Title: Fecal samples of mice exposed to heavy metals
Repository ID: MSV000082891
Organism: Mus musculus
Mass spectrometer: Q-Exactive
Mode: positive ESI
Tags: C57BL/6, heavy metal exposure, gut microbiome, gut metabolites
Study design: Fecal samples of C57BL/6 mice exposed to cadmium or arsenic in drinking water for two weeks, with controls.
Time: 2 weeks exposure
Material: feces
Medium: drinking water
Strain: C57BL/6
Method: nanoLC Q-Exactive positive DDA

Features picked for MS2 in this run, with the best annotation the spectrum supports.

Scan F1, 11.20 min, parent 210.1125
93.0705, 50 (C7H9+); 95.0862, 55 (C7H11+); 105.0340, 62 (C7H5O+); 107.0862, 58 (C8H11+); 109.0652, 49 (C7H9O+)
123.0809, 81 (C8H11O+ loss of C3H5NO2); 124.0761, 1000 (C7H10NO+ loss of C4H6O2); 133.1017, 52 (C10H13+ loss of CH3NO3); 147.1173, 47; 149.0964, 48 (C10H13O+ loss of CH3NO2)
150.0909, 61; 151.1118, 46 (C10H15O+ loss of CHNO2); 164.1066, 189; 165.0913, 93 (C10H13O2+ loss of CH3NO); 168.1016, 45
192.1016, 164; 193.0996, 74; 210.1100, 394
Result: C11H16NO3+; most likely C11H15NO3 as [M+H]+. No structure assigned. Confidence 0.78.

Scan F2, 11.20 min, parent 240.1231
69.0707, 45 (C5H9+); 84.0815, 207 (C5H10N+); 86.0971, 299 (C5H12N+); 93.0705, 25; 95.0862, 26
111.0446, 34; 119.0861, 22; 121.1017, 25; 123.0808, 23; 126.0554, 107 (C6H8NO2+)
137.0963, 23; 177.1277, 63; 194.1180, 1000 (C11H16NO2+ loss of CH2O2); 195.1211, 33; 195.1385, 36
223.0608, 50; 223.1331, 22; 240.1233, 956 (C12H18NO4+ (precursor))
Result: C12H18NO4+; most likely C12H17NO4 as [M+H]+. No structure assigned. Likely class: Carboxylic acids and derivatives. Confidence 0.85.

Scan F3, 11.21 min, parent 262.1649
95.0862, 77 (C7H11+); 107.0860, 264 (C8H11+); 113.0602, 140 (C6H9O2+); 117.0551, 149 (C5H9O3+); 121.1016, 240 (C9H13+)
123.0808, 95 (C8H11O+); 146.0605, 131; 149.0965, 144 (C10H13O+); 163.1121, 354 (C11H15O+ loss of CH9NO4); 167.1070, 499 (C10H15O2+ loss of C2H9NO3)
169.0863, 1000 (C9H13O3+ loss of C3H11NO2); 181.1227, 363 (C11H17O2+ loss of CH7NO3); 185.1178, 119 (C10H17O3+ loss of C2H7NO2); 188.0710, 97; 191.1071, 264 (C12H15O2+ loss of H9NO3)
209.1179, 396 (C12H17O3+ loss of 2 H2O + NH3); 216.0662, 104; 227.1281, 332 (C12H19O4+ loss of H2O + NH3)
Result: C12H24NO5+; most likely C12H20O5 as [M+NH4]+. No structure assigned. Confidence 0.96.

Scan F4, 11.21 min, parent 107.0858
65.0395, 37; 67.0551, 24; 79.0550, 1000 (C6H7+ loss of C2H4); 81.0706, 28; 89.0603, 29
91.0549, 395 (C7H7+ loss of CH4); 95.0498, 65; 105.0453, 31; 105.0705, 158; 107.0861, 386 (C8H11+ (precursor))
Result: Ion formula probably C8H11+. Confidence 0.82.

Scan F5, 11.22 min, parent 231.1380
67.0551, 233 (C5H7+); 79.0550, 287 (C6H7+); 81.0706, 267 (C6H9+); 83.0498, 509 (C5H7O+); 91.0548, 229 (C7H7+)
93.0704, 330 (C7H9+); 95.0861, 316 (C7H11+); 107.0860, 559 (C8H11+); 109.1017, 504 (C8H13+); 121.1015, 265 (C9H13+)
131.0858, 259 (C10H11+); 135.1171, 694 (C10H15+ loss of C5H4O2); 143.0858, 257 (C11H11+ loss of C4H8O2); 153.1275, 272; 157.1013, 222 (C12H13+ loss of C3H6O2)
185.1329, 328 (C14H17+ loss of CH2O2); 213.1283, 246 (C15H17O+ loss of H2O); 231.1382, 1000 (C15H19O2+ (precursor))
Result: The ion is C15H19O2+. Confidence 1.00.

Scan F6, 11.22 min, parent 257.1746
71.0500, 247 (C4H7O+); 95.0862, 286 (C7H11+); 99.0446, 385 (C5H7O2+); 101.0602, 683 (C5H9O2+); 109.0653, 361 (C7H9O+)
111.0446, 783 (C6H7O2+); 111.0809, 690 (C7H11O+); 113.0601, 1000 (C6H9O2+); 119.0858, 308 (C9H11+); 123.0809, 336 (C8H11O+)
137.0963, 256 (C9H13O+); 147.1172, 274 (C11H15+); 151.1120, 363 (C10H15O+); 175.1121, 490 (C12H15O+ loss of C2H10O3); 181.0862, 289
193.1227, 810 (C12H17O2+ loss of C2H8O2); 203.1072, 288; 221.1175, 490
Result: The ion is C14H25O4+. This ion alone may not settle the call. Confidence 0.98.

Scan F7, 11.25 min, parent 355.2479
73.0476, 331; 81.0707, 363 (C6H9+); 91.0585, 366; 93.0706, 235 (C7H9+); 95.0498, 1000 (C6H7O+)
95.0861, 369 (C7H11+); 107.0861, 374 (C8H11+); 109.0654, 342 (C7H9O+); 109.1017, 411 (C8H13+); 111.0810, 727 (C7H11O+)
119.0859, 212 (C9H11+); 121.1016, 332 (C9H13+); 123.1172, 197 (C9H15+); 125.0965, 234 (C8H13O+); 133.1015, 316 (C10H13+)
145.1014, 255 (C11H13+); 159.1173, 203 (C12H15+); 285.0105, 446
Result: C20H35O5+; most likely C20H34O5 as [M+H]+. No structure assigned. Confidence 0.92.

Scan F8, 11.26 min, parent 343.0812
70.0660, 226; 207.0448, 183; 207.0809, 241 (C15H11O+); 209.0602, 282 (C14H9O2+); 211.0760, 208 (C14H11O2+)
223.0758, 389 (C15H11O2+); 225.0916, 165 (C15H13O2+); 235.0758, 485 (C16H11O2+); 237.0553, 342 (C15H9O3+); 239.0709, 145 (C15H11O3+)
251.0708, 742 (C16H11O3+ loss of C2H4O4); 253.0865, 351 (C16H13O3+ loss of C2H2O4); 255.0657, 455 (C15H11O4+ loss of C3H4O3); 261.0553, 176 (C17H9O3+ loss of CH6O4); 263.0710, 391 (C17H11O3+ loss of CH4O4)
265.0502, 238 (C16H9O4+ loss of C2H6O3); 279.0659, 1000 (C17H11O4+ loss of CH2O2 + H2O); 283.0608, 461 (C16H11O5+ loss of C2H4O2)
Result: Level 4: C18H15O7+.

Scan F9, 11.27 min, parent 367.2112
86.0971, 120; 95.0861, 55 (C7H11+); 109.1017, 61 (C8H13+); 137.0964, 71 (C9H13O+); 161.0967, 57 (C11H13O+)
187.1120, 58 (C13H15O+); 239.1801, 93 (C18H23+); 257.1904, 553 (C18H25O+); 267.1749, 308 (C19H23O+); 270.0243, 197
275.2006, 55 (C18H27O2+ loss of C2H4O4); 285.1856, 745 (C19H25O2+ loss of CH6O4); 303.1962, 1000 (C19H27O3+ loss of CH2O2 + H2O); 321.0735, 266; 321.2062, 100 (C19H29O4+ loss of CH2O2)
331.1908, 279 (C20H27O4+ loss of 2 H2O); 349.2018, 107 (C20H29O5+ loss of H2O); 367.2104, 294 (C20H31O6+ (precursor))
Result: Level 4: C20H30O6 | [M+H]+.

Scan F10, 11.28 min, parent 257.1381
99.0446, 121 (C5H7O2+); 101.0602, 755 (C5H9O2+); 109.0653, 232 (C7H9O+); 111.0445, 678 (C6H7O2+); 111.0809, 672 (C7H11O+)
113.0601, 1000 (C6H9O2+); 123.0808, 153 (C8H11O+); 123.1172, 114 (C9H15+); 147.1171, 246 (C11H15+); 151.1120, 328 (C10H15O+)
175.1121, 467 (C12H15O+ loss of CH6O4); 179.1069, 120 (C11H15O2+ loss of C2H6O3); 181.0863, 206 (C10H13O3+ loss of C3H8O2); 193.1227, 769 (C12H17O2+ loss of CH2O2 + H2O); 203.1071, 238 (C13H15O2+ loss of 3 H2O)
211.1331, 189 (C12H19O3+ loss of CH2O2); 221.1175, 435 (C13H17O3+ loss of 2 H2O); 239.1280, 156 (C13H19O4+ loss of H2O)
Result: The ion is C13H21O5+. Confidence 0.99.

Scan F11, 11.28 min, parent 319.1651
124.0761, 37; 132.0811, 21; 148.0759, 1000 (C9H10NO+); 149.0829, 24; 166.0865, 947 (C9H12NO2+)
176.0711, 31; 194.0816, 617 (C10H12NO3+); 231.1497, 57 (C14H19N2O+ loss of C3H4O3); 259.1447, 54 (C15H19N2O2+ loss of C2H4O2); 273.1603, 221 (C16H21N2O2+ loss of CH2O2)
283.1447, 22; 301.1553, 44 (C17H21N2O3+ loss of H2O)
Result: C17H23N2O4+; most likely C17H22N2O4 as [M+H]+. No structure assigned. Confidence 0.95.

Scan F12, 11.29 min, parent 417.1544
167.0706, 1000 (C9H11O3+); 173.0602, 228 (C11H9O2+); 181.0500, 190 (C9H9O4+); 205.0865, 65 (C12H13O3+); 233.0814, 106 (C13H13O4+)
235.0969, 47 (C13H15O4+); 387.1447, 69 (C21H23O7+ loss of CH2O); 417.1548, 44 (C22H25O8+ (precursor))
Result: The ion is C22H25O8+. Likely class: Furanoid lignans. Confidence 0.99.

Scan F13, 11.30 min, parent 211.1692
81.0706, 71 (C6H9+); 93.0705, 38; 95.0861, 166 (C7H11+); 99.0810, 59 (C6H11O+); 105.0704, 65 (C8H9+)
107.0860, 65 (C8H11+); 109.1017, 33; 113.0965, 47 (C7H13O+ loss of C6H10O); 119.0859, 483; 123.1172, 50 (C9H15+ loss of C4H8O2)
133.1015, 867 (C10H13+ loss of C3H10O2); 135.1171, 276 (C10H15+ loss of C3H8O2); 147.1171, 42 (C11H15+ loss of C2H8O2); 151.1120, 29; 175.1484, 1000 (C13H19+ loss of 2 H2O)
176.1520, 28; 193.1592, 81 (C13H21O+ loss of H2O); 211.1695, 28 (C13H23O2+ (precursor))
Result: C13H23O2+; most likely C13H22O2 as [M+H]+. No structure assigned. Confidence 0.94.

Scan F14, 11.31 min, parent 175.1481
55.0551, 27; 69.0707, 122 (C5H9+); 81.0706, 151 (C6H9+ loss of C7H10); 83.0863, 46 (C6H11+ loss of C7H8); 91.0548, 40 (C7H7+ loss of C6H12)
93.0705, 40 (C7H9+ loss of C6H10); 95.0861, 133 (C7H11+ loss of C6H8); 97.1017, 29; 105.0704, 133 (C8H9+ loss of C5H10); 107.0860, 47 (C8H11+ loss of C5H8)
111.1172, 24; 119.0859, 446 (C9H11+ loss of C4H8); 133.1015, 972 (C10H13+ loss of C3H6); 134.1048, 23; 147.1171, 75 (C11H15+ loss of C2H4)
175.1485, 1000 (C13H19+ (precursor))
Result: The ion is C13H19+. Confidence 1.00.
Structure candidates for C13H20O [M+H-H2O]+, most likely first: 2,5,5-trimethyl-1,3,6,7-tetrahydronaphthalen-2-ol, CC1(O)CC=C2C(=CCCC2(C)C)C1 (0.12) | CC1=CC2=CC(O)CC(C)(C)C2CC1 (in silico) (0.03) | not listed (0.85)

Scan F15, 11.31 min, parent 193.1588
59.0501, 58 (C3H7O+); 69.0707, 127 (C5H9+); 81.0707, 75 (C6H9+); 91.0549, 59 (C7H7+); 95.0862, 181 (C7H11+ loss of C6H10O)
105.0704, 92 (C8H9+ loss of C5H12O); 107.0860, 101 (C8H11+ loss of C5H10O); 119.0860, 382 (C9H11+ loss of C4H10O); 123.1173, 58 (C9H15+ loss of C4H6O); 133.1015, 1000 (C10H13+ loss of C3H8O)
135.1172, 486 (C10H15+ loss of C3H6O); 147.1172, 99 (C11H15+ loss of C2H6O); 150.0917, 51; 151.1121, 97 (C10H15O+ loss of C3H6); 161.0236, 195
175.1143, 80; 175.1485, 820 (C13H19+ loss of H2O); 193.1592, 243 (C13H21O+ (precursor))
Result: The ion is C13H21O+. Confidence 1.00.

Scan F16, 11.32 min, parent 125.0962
54.0348, 138; 55.0188, 83 (C3H3O+ loss of C5H10); 55.0552, 269 (C4H7+ loss of C4H6O); 67.0552, 79 (C5H7+ loss of C3H6O); 69.0343, 340 (C4H5O+ loss of C4H8)
69.0708, 194 (C5H9+ loss of C3H4O); 79.0550, 303 (C6H7+ loss of C2H6O); 81.0706, 214 (C6H9+ loss of C2H4O); 83.0499, 174 (C5H7O+ loss of C3H6); 83.0862, 89 (C6H11+ loss of C2H2O)
84.0451, 40; 91.0548, 43 (C7H7+ loss of CH6O); 97.0292, 71; 97.0654, 248 (C6H9O+ loss of C2H4); 97.1019, 128 (C7H13+ loss of CO)
107.0499, 41; 107.0861, 292 (C8H11+ loss of H2O); 125.0965, 1000 (C8H13O+ (precursor))
Result: The ion is C8H13O+. Confidence 0.99.

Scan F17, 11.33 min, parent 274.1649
101.0603, 443 (C5H9O2+); 109.0653, 157 (C7H9O+); 111.0446, 380 (C6H7O2+); 111.0809, 594 (C7H11O+); 113.0601, 941 (C6H9O2+)
139.0393, 174 (C7H7O3+); 140.0426, 167; 147.1170, 152 (C11H15+); 151.1120, 176 (C10H15O+); 164.0427, 170
169.1227, 229 (C10H17O2+); 175.1121, 217 (C12H15O+ loss of CH9NO4); 193.1228, 1000 (C12H17O2+ loss of CH7NO3); 211.1333, 587 (C12H19O3+ loss of CH5NO2); 221.1176, 624 (C13H17O3+ loss of 2 H2O + NH3)
228.0738, 222; 239.1282, 776 (C13H19O4+ loss of H2O + NH3); 257.1387, 161 (C13H21O5+ loss of NH3)
Result: The ion is C13H24NO5+. Confidence 1.00.

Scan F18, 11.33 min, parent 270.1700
76.0401, 1000 (C2H6NO2+); 81.0706, 111 (C6H9+); 93.0705, 268 (C7H9+); 97.0654, 109 (C6H9O+); 107.0861, 241 (C8H11+)
121.1016, 105 (C9H13+); 133.1015, 328 (C10H13+); 135.1171, 710 (C10H15+); 149.1328, 563 (C11H17+); 151.1121, 153 (C10H15O+)
153.1277, 340 (C10H17O+); 159.1172, 120 (C12H15+); 177.1278, 601 (C12H17O+ loss of C2H7NO3); 195.1385, 109 (C12H19O2+ loss of C2H5NO2); 206.1543, 127 (C13H20NO+ loss of CH2O2 + H2O)
252.0330, 310; 252.1601, 252 (C14H22NO3+ loss of H2O); 270.1702, 128 (C14H24NO4+ (precursor))
Result: The ion is C14H24NO4+. Likely class: Carboxylic acids and derivatives. Confidence 1.00.
Structure candidates for C14H23NO4 [M+H]+, most likely first: CCCCCC1C(=O)CCC1CC(=O)NCC(=O)O (in silico) (0.12) | not listed (0.88)

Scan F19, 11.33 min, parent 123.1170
55.0552, 54 (C4H7+ loss of C5H8); 57.0707, 48 (C4H9+ loss of C5H6); 67.0551, 432 (C5H7+ loss of C4H8); 79.0186, 35; 79.0550, 464 (C6H7+ loss of C3H8)
81.0706, 1000 (C6H9+ loss of C3H6); 93.0706, 41 (C7H9+ loss of C2H6); 95.0498, 422; 95.0861, 449 (C7H11+ loss of C2H4); 105.0340, 55
105.0452, 44; 105.0705, 35; 123.1172, 546 (C9H15+ (precursor))
Result: The ion is C9H15+. Confidence 1.00.

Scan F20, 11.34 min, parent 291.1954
67.0551, 439 (C5H7+); 81.0706, 947 (C6H9+); 93.0706, 432 (C7H9+); 95.0862, 1000 (C7H11+); 105.0705, 421 (C8H9+)
107.0860, 502 (C8H11+); 109.0652, 695 (C7H9O+); 109.1017, 531 (C8H13+); 119.0860, 469 (C9H11+); 121.1017, 563 (C9H13+)
131.0859, 445 (C10H11+); 135.0807, 514 (C9H11O+); 145.1017, 445 (C11H13+); 147.1171, 363 (C11H15+); 149.0963, 411 (C10H13O+)
166.0866, 727; 273.1856, 590 (C18H25O2+ loss of H2O); 291.1962, 778 (C18H27O3+ (precursor))
Result: The ion is C18H27O3+. Confidence 0.99.

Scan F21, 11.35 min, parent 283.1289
69.0707, 65 (C5H9+); 80.0502, 236 (C5H6N+); 86.0971, 231 (C5H12N+); 89.0604, 38; 97.0654, 41 (C6H9O+)
111.0446, 24; 113.0601, 21; 123.0808, 23; 124.0397, 61 (C6H6NO2+); 125.0713, 98 (C6H9N2O+)
137.0711, 40 (C7H9N2O+); 151.0505, 514 (C7H7N2O2+); 193.1340, 1000 (C11H17N2O+ loss of C2H2O4); 205.1226, 23; 219.1133, 518 (C12H15N2O2+ loss of CH2O2 + H2O)
239.1395, 61 (C12H19N2O3+ loss of CO2); 247.1079, 25; 247.1336, 24
Result: C13H19N2O5+; most likely C13H18N2O5 as [M+H]+. No structure assigned. Likely class: Carboxylic acids and derivatives. Confidence 0.93.
Structure candidates for C13H18N2O5 [M+H]+, most likely first: CCC(C)C(NC(=O)Cn1cccc1C(=O)O)C(=O)O (in silico) (0.21) | not listed (0.79)

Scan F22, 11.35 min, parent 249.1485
69.0343, 352 (C4H5O+); 81.0706, 151 (C6H9+); 105.0704, 139 (C8H9+); 111.0446, 141 (C6H7O2+); 119.0859, 190 (C9H11+)
133.1015, 458 (C10H13+); 143.0859, 138 (C11H11+); 145.1015, 232 (C11H13+); 147.0806, 177 (C10H11O+); 157.1015, 160 (C12H13+ loss of C3H8O3)
161.0964, 512 (C11H13O+ loss of C4H8O2); 171.1170, 150 (C13H15+ loss of C2H6O3); 185.1329, 397 (C14H17+ loss of CH2O2 + H2O); 195.1173, 464 (C15H15+ loss of 3 H2O); 198.1045, 158 (C14H14O+•)
203.1435, 151 (C14H19O+ loss of CH2O2); 213.1278, 1000 (C15H17O+ loss of 2 H2O); 231.1383, 416 (C15H19O2+ loss of H2O)
Result: C15H21O3+; most likely C15H20O3 as [M+H]+. No structure assigned. Confidence 0.96.

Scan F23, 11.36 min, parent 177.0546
59.0501, 40; 69.0707, 46; 70.0741, 41; 81.0707, 47; 91.0548, 1000 (C7H7+ loss of C3H2O3)
93.0705, 36; 117.0339, 78 (C8H5O+ loss of C2H4O2); 119.0860, 48; 120.0893, 82; 122.1049, 42
131.0860, 40; 133.1016, 82; 134.1048, 228; 145.0287, 438 (C9H5O2+ loss of CH4O); 149.0236, 37
149.0601, 74 (C9H9O2+ loss of CO); 159.1171, 37; 177.0551, 470 (C10H9O3+ (precursor))
Result: The ion is C10H9O3+. Confidence 0.94.

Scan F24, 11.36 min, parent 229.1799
81.0706, 100 (C6H9+); 95.0861, 144 (C7H11+); 99.0810, 69 (C6H11O+); 105.0704, 106 (C8H9+); 107.0860, 118 (C8H11+)
109.1016, 71 (C8H13+); 119.0859, 401 (C9H11+); 123.0808, 79 (C8H11O+); 123.1172, 91 (C9H15+); 133.1015, 586 (C10H13+ loss of C3H12O3)
135.1171, 143 (C10H15+ loss of C3H10O3); 147.1171, 335 (C11H15+ loss of C2H10O3); 165.1278, 214; 175.1139, 74; 175.1485, 1000 (C13H19+ loss of 3 H2O)
193.1231, 111; 193.1592, 135 (C13H21O+ loss of 2 H2O); 211.1695, 89 (C13H23O2+ loss of H2O)
Result: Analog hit: 12-Hydroxy lauric acid | O=C(O)CCCCCCCCCCCO | [M+H]+ | delta +12.0000 | +C. So [M+H]+ of C13H24O3. The formula is firmer than the structure.

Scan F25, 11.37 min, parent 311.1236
69.0707, 55 (C5H9+); 80.0502, 40; 81.0706, 37; 83.0862, 38; 86.0971, 397 (C5H12N+)
111.0809, 42 (C7H11O+); 122.0239, 55 (C6H4NO2+); 151.0505, 127 (C7H7N2O2+); 152.0344, 880 (C7H6NO3+); 170.1178, 73 (C9H16NO2+)
179.0454, 80 (C8H7N2O3+); 180.0294, 1000 (C8H6NO4+); 193.1341, 409 (C11H17N2O+); 219.1131, 285 (C12H15N2O2+ loss of C2H4O4); 239.1397, 56 (C12H19N2O3+ loss of C2O3)
247.1082, 131 (C13H15N2O3+ loss of CH2O2 + H2O); 265.1188, 180 (C13H17N2O4+ loss of CH2O2); 275.2010, 70
Result: C14H19N2O6+; most likely C14H18N2O6 as [M+H]+. No structure assigned. Likely class: Carboxylic acids and derivatives. Confidence 0.96.

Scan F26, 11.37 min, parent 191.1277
57.0344, 71 (C3H5O+); 71.0863, 952 (C5H11+); 75.0448, 24; 89.0603, 25; 99.0809, 1000 (C6H11O+ loss of C3H8O3)
117.0914, 193 (C6H13O2+ loss of C3H6O2); 133.1015, 22; 146.0601, 21; 173.1175, 432 (C9H17O3+ loss of H2O)
Result: C9H19O4+; most likely C9H18O4 as [M+H]+. No structure assigned. Confidence 0.99.
Structure candidates for C9H18O4 [M+H]+, most likely first: [(2R)-2,3-dihydroxypropyl] hexanoate, CCCCCC(=O)OCC(O)CO (0.49) | not listed (0.51)

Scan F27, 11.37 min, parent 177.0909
59.0501, 31; 69.0707, 32; 81.0706, 26; 91.0548, 1000 (C7H7+ loss of C4H6O2); 93.0704, 25
95.0860, 23; 117.0339, 59 (C8H5O+ loss of C3H8O); 120.0895, 26; 121.1016, 27; 131.0859, 34
133.1016, 28; 134.1047, 66; 145.0287, 314; 149.0239, 27; 149.0602, 61 (C9H9O2+ loss of C2H4)
159.0810, 27; 159.1171, 27; 177.0908, 52 (C11H13O2+ (precursor))
Result: The ion is C11H13O2+. Confidence 1.00.

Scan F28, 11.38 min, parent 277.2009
71.0864, 528 (C5H11+); 81.0707, 195 (C6H9+); 85.1019, 196 (C6H13+); 93.0706, 243 (C7H9+); 95.0862, 253 (C7H11+)
99.0811, 1000 (C6H11O+); 107.0860, 309 (C8H11+); 113.0966, 353 (C7H13O+); 121.1016, 342 (C9H13+); 135.0808, 265 (C9H11O+)
139.0758, 209 (C8H11O2+); 139.1121, 672 (C9H15O+); 149.0965, 192 (C10H13O+); 163.1484, 323 (C12H19+); 177.1642, 261 (C13H21+)
187.1488, 311 (C14H19+ loss of H10O5); 205.1592, 732 (C14H21O+ loss of H8O4); 223.1697, 655 (C14H23O2+ loss of 3 H2O)
Result: C14H29O5+; most likely C14H28O5 as [M+H]+. No structure assigned. Confidence 0.99.

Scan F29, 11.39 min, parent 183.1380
81.0706, 274 (C6H9+); 95.0498, 117 (C6H7O+ loss of C5H12O); 95.0861, 388 (C7H11+ loss of C4H8O2); 107.0860, 544 (C8H11+ loss of C3H8O2); 109.1017, 279 (C8H13+ loss of C3H6O2)
119.0859, 250 (C9H11+ loss of C2H8O2); 121.1016, 205 (C9H13+ loss of C2H6O2); 123.0446, 169; 123.0809, 880 (C8H11O+ loss of C3H8O); 123.1172, 1000 (C9H15+ loss of C2H4O2)
125.0965, 196 (C8H13O+ loss of C3H6O); 137.0964, 380 (C9H13O+ loss of C2H6O); 147.0808, 141; 147.1171, 284 (C11H15+ loss of 2 H2O); 155.0708, 117
165.0914, 373; 165.1277, 391 (C11H17O+ loss of H2O); 183.1382, 156 (C11H19O2+ (precursor))
Result: The ion is C11H19O2+. Confidence 1.00.
